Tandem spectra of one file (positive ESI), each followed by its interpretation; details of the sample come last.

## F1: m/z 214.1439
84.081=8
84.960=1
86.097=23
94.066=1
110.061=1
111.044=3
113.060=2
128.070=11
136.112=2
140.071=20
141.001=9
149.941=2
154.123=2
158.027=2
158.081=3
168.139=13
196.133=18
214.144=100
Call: Composition C11H20NO3+; not identified further. Retention 8.3 min.
Fragment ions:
- m/z 84.081 C5H10N+
- m/z 86.097 C5H12N+
- m/z 94.066 C6H8N+
- m/z 110.061 C6H8NO+
- m/z 111.044 C6H7O2+
- m/z 113.060 C6H9O2+
- m/z 128.070 C6H10NO2+ (C5H10O lost)
- m/z 136.112 C9H14N+ (C2H6O3 lost)
- m/z 140.071 C7H10NO2+ (C4H10O lost)
- m/z 154.123 C9H16NO+ (C2H4O2 lost)
- m/z 158.081 C7H12NO3+ (C4H8 lost)
- m/z 168.139 C10H18NO+ (CH2O2 lost)
- m/z 196.133 C11H18NO2+ (H2O lost)
- m/z 214.144 precursor

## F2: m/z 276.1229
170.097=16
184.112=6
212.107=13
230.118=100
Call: Composition C15H18NO4+; not identified further. Retention 8.4 min.
Fragment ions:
- m/z 170.097 C12H12N+
- m/z 184.112 C13H14N+ (C2H4O4 lost)
- m/z 212.107 C14H14NO+ (CH2O2 + H2O lost)
- m/z 230.118 C14H16NO2+ (CH2O2 lost)

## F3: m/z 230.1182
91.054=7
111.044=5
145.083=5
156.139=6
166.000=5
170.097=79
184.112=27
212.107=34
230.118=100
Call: Composition C14H16NO2+; not identified further. Retention 8.4 min.
Fragment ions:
- m/z 91.054 C7H7+
- m/z 111.044 C6H7O2+
- m/z 170.097 C12H12N+ (C2H4O2 lost)
- m/z 184.112 C13H14N+ (CH2O2 lost)
- m/z 212.107 C14H14NO+ (H2O lost)
- m/z 230.118 precursor

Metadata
Source: Fusarium culmorum and Serratia plymuthica
Mass spectrometer: Q-Exactive
Preparation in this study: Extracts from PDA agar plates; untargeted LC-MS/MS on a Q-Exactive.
Treatment: co-culture interaction zone
Medium: PDA agar
Dataset: Fusarium - Serratia Interaction
Tags: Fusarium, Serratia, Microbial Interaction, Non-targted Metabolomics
